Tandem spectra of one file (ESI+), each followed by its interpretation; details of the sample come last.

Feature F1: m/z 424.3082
[105.0648, 0.08]
[119.0859, 0.07] = C9H11+
[262.1010, 0.05]
[271.1674, 0.06]
[319.2486, 0.07]
[335.2342, 0.07] = C24H31O+ loss of H11NO4
[337.2499, 0.36]
[338.2520, 0.09]
[353.2448, 0.46] = C24H33O2+ loss of H9NO3
[354.2751, 1.00]
[355.2693, 0.59]
[371.2558, 0.27] = C24H35O3+ loss of 2 H2O + NH3
[372.2837, 0.35]
[373.2733, 0.47]
[374.2723, 0.05]
[389.2624, 0.09]
[390.2943, 0.09]
[408.3013, 0.07]
Result: Ion formula C24H42NO5+; adduct and structure open. tR 872 s.

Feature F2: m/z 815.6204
[100.0710, 0.03]
[295.2119, 0.02]
[319.2400, 0.12] = C24H31+
[320.2428, 0.06] = C16H34NO5+
[337.2527, 0.34] = C24H33O+
[338.2551, 0.19] = C19H34N2O3+•
[339.2547, 0.02]
[354.2787, 0.56] = C24H36NO+
[355.2806, 0.37] = C21H39O4+
[356.2801, 0.05]
[372.2879, 0.27] = C24H38NO2+
[373.2928, 0.15] = C21H41O5+
[374.2956, 0.03]
[390.3001, 0.16] = C24H40NO3+
[391.3039, 0.11] = C21H43O6+
[408.3099, 1.00] = C24H42NO4+
[409.3129, 0.55] = C21H45O7+
[410.3154, 0.09]
Result: Ion formula C48H83N2O8+; adduct and structure open. tR 867 s.

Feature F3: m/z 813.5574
[271.1684, 0.08] = C18H23O2+
[297.1824, 0.05] = C20H25O2+
[317.2263, 0.11] = C24H29+
[318.2285, 0.06]
[335.2357, 0.28] = C24H31O+
[336.2398, 0.20]
[353.2467, 0.92] = C24H33O2+
[354.2497, 0.55]
[355.2537, 0.08]
[371.2562, 0.35] = C24H35O3+
[372.2607, 0.20]
[389.2677, 1.00] = C24H37O4+
[390.2697, 0.60]
[391.2742, 0.10]
[407.2754, 0.06] = C24H39O5+
[795.5428, 0.04]
[796.5382, 0.09]
[813.5454, 0.11] = precursor
Result: Ion formula C48H77O10+; adduct and structure open. Class: Steroids and steroid derivatives. tR 901 s.
Possible structures for C24H38O5 [2M+H]+ (probability): 3-alpha-7-beta-12-keto, CC(CCC(=O)O)C1CCC2C3C(O)CC4CC(O)CCC4(C)C3CC(=O)C12C 0.30; other 0.70

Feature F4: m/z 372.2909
[91.0493, 0.04]
[100.0757, 0.06] = C5H10NO+
[105.0679, 0.13]
[107.0848, 0.07] = C8H11+
[109.1035, 0.04]
[117.0615, 0.03]
[119.0922, 0.03]
[121.0927, 0.03]
[263.1746, 0.03]
[293.2228, 0.04]
[309.2485, 0.03]
[319.2443, 0.24]
[320.2384, 0.05]
[337.2515, 0.63] = C24H33O+ loss of H2O + NH3
[338.2560, 0.18]
[354.2778, 1.00] = C24H36NO+ loss of H2O
[355.2797, 0.34]
[356.2550, 0.03]
Result: Ion formula C24H38NO2+; adduct and structure open. tR 866 s.
Possible structures (probability): CC(CCC(N)=O)C1CCC2C3C(O)CC4CC(O)CCC4(C)C3CC(O)C12C as [M+H-2H2O]+ 0.24; CC(CCC(N)=O)C1CCC2=C3CCC4CC(O)CCC4(C)C3CC(O)C21C as [M+H-H2O]+ 0.20; CC(CCC(N)=O)C1CCC2C3C(=O)CC4CC(O)CCC4(C)C3CCC12C as [M+H-H2O]+ 0.07; other 0.49

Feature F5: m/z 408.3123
[100.0729, 0.07]
[105.0676, 0.12]
[107.0854, 0.06] = C8H11+
[119.0838, 0.09]
[121.0996, 0.03]
[131.0849, 0.04]
[133.0999, 0.04] = C10H13+
[143.0852, 0.03]
[145.1010, 0.04] = C11H13+
[319.2417, 0.17] = C24H31+ loss of H11NO4
[320.2443, 0.05]
[337.2517, 0.58] = C24H33O+ loss of H9NO3
[338.2552, 0.12]
[354.2791, 1.00] = C24H36NO+ loss of 3 H2O
[355.2796, 0.29]
[356.2809, 0.04]
[372.2881, 0.16] = C24H38NO2+ loss of 2 H2O
[373.2936, 0.04]
Result: Ion formula C24H42NO4+; adduct and structure open. tR 865 s.

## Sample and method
Source: Paracoccus homiensis
Mass spectrometer: micrOTOF-Q II
Study design: Marine bacteria isolates were grown in A1 liquid medium and extracted with ethyl acetate for molecular networking. Isolates are annotated with insecticidal and cytotoxic activity and origin.
Sample: method: C18 reverse phase, ESI positive, micrOTOF-Q II; material: bacterial culture extract; insecticidal activity class: C; extract: ethyl acetate; medium: A1 liquid medium
Title: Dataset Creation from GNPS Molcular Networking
